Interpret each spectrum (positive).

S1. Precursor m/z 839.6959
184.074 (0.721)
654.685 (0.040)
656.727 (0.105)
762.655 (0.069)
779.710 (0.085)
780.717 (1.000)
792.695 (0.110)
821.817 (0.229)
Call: Level 3: SM 44:3;O2 | C49H95N2O6P | [M+H]+. Elutes at 61.9 min.
Peaks:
184.074: C12H10NO+

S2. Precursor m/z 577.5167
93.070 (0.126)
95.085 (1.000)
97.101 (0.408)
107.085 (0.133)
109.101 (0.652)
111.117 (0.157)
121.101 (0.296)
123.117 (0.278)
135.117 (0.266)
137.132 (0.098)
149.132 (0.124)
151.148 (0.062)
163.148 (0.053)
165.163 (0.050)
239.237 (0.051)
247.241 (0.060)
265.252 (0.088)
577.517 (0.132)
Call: The ion is C37H69O4+. Class: Glycerolipids. Elutes at 62.0 min.
Peaks:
93.070: C7H9+
95.085: C7H11+
97.101: C7H13+
107.085: C8H11+
109.101: C8H13+
111.117: C8H15+
121.101: C9H13+
123.117: C9H15+
135.117: C10H15+
137.132: C10H17+
149.132: C11H17+
151.148: C11H19+
163.148: C12H19+
165.163: C12H21+
239.237: C16H31O+
247.241: C18H31+
265.252: C18H33O+
577.517: C37H69O4+ (precursor)

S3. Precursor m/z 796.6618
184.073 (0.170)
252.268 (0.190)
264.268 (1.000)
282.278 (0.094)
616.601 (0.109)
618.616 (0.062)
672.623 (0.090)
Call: Head-group and chain ions give hexosylceramide: HexCer 18:1;O2/23:1, C47H89NO8, [M+H]+. Double-bond positions are not determined. Elutes at 62.7 min.
Peaks:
252.268: C17H34N+
264.268: C18H34N+
282.278: C18H36NO+
616.601: C41H78NO2+ loss of C6H12O6
618.616: C41H80NO2+ loss of C6H10O6

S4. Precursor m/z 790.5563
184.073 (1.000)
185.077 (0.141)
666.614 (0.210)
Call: Likely formula C42H80NO10P ([M+H]+, ion C42H81NO10P+). Class: Glycerophospholipids. Elutes at 62.7 min.
Peaks:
184.073: C5H15NO4P+

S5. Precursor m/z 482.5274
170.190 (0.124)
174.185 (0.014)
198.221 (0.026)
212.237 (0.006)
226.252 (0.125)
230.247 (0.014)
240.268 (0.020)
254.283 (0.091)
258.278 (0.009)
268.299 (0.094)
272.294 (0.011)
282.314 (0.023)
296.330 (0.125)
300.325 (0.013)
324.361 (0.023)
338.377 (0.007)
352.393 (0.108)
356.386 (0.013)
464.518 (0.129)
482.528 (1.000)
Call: Likely formula C32H67NO ([M+H]+, ion C32H68NO+). Class: Organonitrogen compounds. Elutes at 62.8 min.
Ranked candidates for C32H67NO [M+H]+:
CCCCCCCCCCCCCCCCCC[NH+]([O-])CCCCCCCCCCCCCC (in silico), p=0.07
N,N-dihexadecylhydroxylamine, CCCCCCCCCCCCCCCCN(O)CCCCCCCCCCCCCCCC, p=0.06
other, p=0.87
Peaks:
170.190: C11H24N+
174.185: C10H24NO+
198.221: C13H28N+
212.237: C14H30N+
226.252: C15H32N+
230.247: C14H32NO+
240.268: C16H34N+
254.283: C17H36N+
258.278: C16H36NO+
268.299: C18H38N+
272.294: C17H38NO+
282.314: C19H40N+
296.330: C20H42N+ loss of C12H26O
300.325: C19H42NO+ loss of C13H26
324.361: C22H46N+ loss of C10H22O
338.377: C23H48N+ loss of C9H20O
352.393: C24H50N+ loss of C8H18O
464.518: C32H66N+ loss of H2O
482.528: C32H68NO+ (precursor)

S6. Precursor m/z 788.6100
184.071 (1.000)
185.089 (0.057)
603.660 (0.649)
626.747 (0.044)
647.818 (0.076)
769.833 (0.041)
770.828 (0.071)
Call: Lipid: PC 36:1 (C44H86NO8P, [M+H]+). Elutes at 62.8 min.

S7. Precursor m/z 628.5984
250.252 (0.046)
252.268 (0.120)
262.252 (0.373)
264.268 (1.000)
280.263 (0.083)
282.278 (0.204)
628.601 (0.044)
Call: ceramide; Cer 42:3;O2; C42H79NO3; [M+H-H2O]+. Elutes at 63.0 min.
Peaks:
250.252: C17H32N+
252.268: C17H34N+
262.252: C18H32N+
264.268: C18H34N+
280.263: C18H34NO+
282.278: C18H36NO+
628.601: C42H78NO2+ (precursor)

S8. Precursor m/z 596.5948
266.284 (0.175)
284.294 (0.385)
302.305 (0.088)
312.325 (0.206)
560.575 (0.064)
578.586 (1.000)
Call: C38H77NO3, seen as [M+H]+: Cer 38:0;O2. Only the total of carbons and double bonds is known. Elutes at 63.2 min.
Peaks:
266.284: C18H36N+
284.294: C18H38NO+
302.305: C18H40NO2+
312.325: C20H42NO+
560.575: C38H74NO+ loss of 2 H2O
578.586: C38H76NO2+ loss of H2O

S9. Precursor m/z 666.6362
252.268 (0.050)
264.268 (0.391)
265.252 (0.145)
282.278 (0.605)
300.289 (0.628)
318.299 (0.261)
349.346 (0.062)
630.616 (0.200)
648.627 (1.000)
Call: Likely formula C42H83NO4 ([M+H]+, ion C42H84NO4+). Elutes at 63.2 min.
Peaks:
252.268: C17H34N+
264.268: C18H34N+
265.252: C18H33O+
282.278: C18H36NO+
300.289: C18H38NO2+
318.299: C18H40NO3+
349.346: C24H45O+
630.616: C42H80NO2+ loss of 2 H2O
648.627: C42H82NO3+ loss of H2O

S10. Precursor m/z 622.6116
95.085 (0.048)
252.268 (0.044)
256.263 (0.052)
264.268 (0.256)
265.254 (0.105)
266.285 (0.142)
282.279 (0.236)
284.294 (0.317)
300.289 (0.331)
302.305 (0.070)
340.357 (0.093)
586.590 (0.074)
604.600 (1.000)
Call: The ion is C40H80NO3+. Elutes at 63.3 min.
Peaks:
95.085: C7H11+
252.268: C17H34N+
256.263: C16H34NO+
264.268: C18H34N+
266.285: C18H36N+
282.279: C18H36NO+
284.294: C18H38NO+
300.289: C18H38NO2+
302.305: C18H40NO2+
340.357: C22H46NO+
586.590: C40H76NO+ loss of 2 H2O
604.600: C40H78NO2+ loss of H2O

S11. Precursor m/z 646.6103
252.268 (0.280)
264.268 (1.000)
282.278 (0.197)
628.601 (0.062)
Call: Cer 18:1;O2/24:2, C42H79NO3, [M+H]+; ceramide by its class-specific fragments. Elutes at 63.4 min.
Peaks:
252.268: C17H34N+
264.268: C18H34N+
282.278: C18H36NO+
628.601: C42H78NO2+ loss of H2O

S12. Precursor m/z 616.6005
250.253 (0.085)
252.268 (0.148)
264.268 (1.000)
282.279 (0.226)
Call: Fragments are those of a ceramide. Mass fits Cer 18:1;O2/23:1, C41H79NO3, as [M+H-H2O]+. Elutes at 63.5 min.
Peaks:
250.253: C17H32N+
252.268: C17H34N+
264.268: C18H34N+
282.279: C18H36NO+

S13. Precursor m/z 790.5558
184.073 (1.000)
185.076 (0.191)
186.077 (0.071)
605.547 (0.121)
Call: Likely formula C42H80NO10P ([M+H]+, ion C42H81NO10P+). Elutes at 63.8 min.
Peaks:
184.073: C5H15NO4P+
605.547: C39H73O4+ loss of C3H8NO6P

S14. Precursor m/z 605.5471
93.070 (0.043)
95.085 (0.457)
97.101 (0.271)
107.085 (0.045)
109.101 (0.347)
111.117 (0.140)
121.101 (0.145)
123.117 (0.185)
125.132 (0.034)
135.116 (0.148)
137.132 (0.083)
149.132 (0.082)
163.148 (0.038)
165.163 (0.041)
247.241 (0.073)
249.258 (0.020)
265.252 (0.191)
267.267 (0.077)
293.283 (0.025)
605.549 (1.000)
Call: The ion is C39H73O4+. Class: Glycerolipids. Elutes at 64.1 min.
Peaks:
93.070: C7H9+
95.085: C7H11+
97.101: C7H13+
107.085: C8H11+
109.101: C8H13+
111.117: C8H15+
121.101: C9H13+
123.117: C9H15+
125.132: C9H17+
135.116: C10H15+
137.132: C10H17+
149.132: C11H17+
163.148: C12H19+
165.163: C12H21+
247.241: C18H31+
249.258: C18H33+
265.252: C18H33O+
267.267: C18H35O+
293.283: C20H37O+
605.549: C39H73O4+ (precursor)

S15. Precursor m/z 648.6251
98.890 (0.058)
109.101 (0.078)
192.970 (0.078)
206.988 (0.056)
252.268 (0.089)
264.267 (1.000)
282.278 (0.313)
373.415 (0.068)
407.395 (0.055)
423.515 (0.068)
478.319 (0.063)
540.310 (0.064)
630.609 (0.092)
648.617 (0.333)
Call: Lipid: Cer 18:1;O2/24:1 (C42H81NO3, [M+H]+). Elutes at 64.4 min.
Peaks:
109.101: C8H13+
252.268: C17H34N+
264.267: C18H34N+
282.278: C18H36NO+

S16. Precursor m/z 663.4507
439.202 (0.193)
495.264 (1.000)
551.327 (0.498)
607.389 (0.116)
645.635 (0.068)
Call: Tris(2,4-di-tert-butylphenyl)phosphate, C42H63O4P, [M+H]+, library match (level 2). SMILES CC(C)(C)c1ccc(OP(=O)(Oc2ccc(C(C)(C)C)cc2C(C)(C)C)Oc2ccc(C(C)(C)C)cc2C(C)(C)C)c(C(C)(C)C)c1. Elutes at 64.6 min.
Peaks:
439.202: C26H32O4P+
495.264: C30H40O4P+ loss of C12H24
551.327: C34H48O4P+ loss of C8H16
607.389: C38H56O4P+ loss of C4H8

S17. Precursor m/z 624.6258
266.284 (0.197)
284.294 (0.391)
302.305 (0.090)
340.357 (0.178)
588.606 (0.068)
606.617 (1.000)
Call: Lipid Cer 40:0;O2 (C40H81NO3, [M+H]+), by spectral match. Elutes at 65.0 min.
Peaks:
266.284: C18H36N+
284.294: C18H38NO+
302.305: C18H40NO2+
340.357: C22H46NO+
588.606: C40H78NO+ loss of 2 H2O
606.617: C40H80NO2+ loss of H2O

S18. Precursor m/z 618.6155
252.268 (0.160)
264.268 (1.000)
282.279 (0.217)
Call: Fragments are those of a ceramide. Mass fits Cer 18:1;O2/23:0, C41H81NO3, as [M+H-H2O]+. Elutes at 65.3 min.
Peaks:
252.268: C17H34N+
264.268: C18H34N+
282.279: C18H36NO+

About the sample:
Species: Homo sapiens
MS platform: LTQ Orbitrap Velos
This injection: material: primary human airway epithelial cells; time: 12 h; extract: MPLEx chloroform/methanol, organic phase; method: lipidomics, positive mode, LTQ Orbitrap Velos, HSS T3 column; treatment: mock infection
Project: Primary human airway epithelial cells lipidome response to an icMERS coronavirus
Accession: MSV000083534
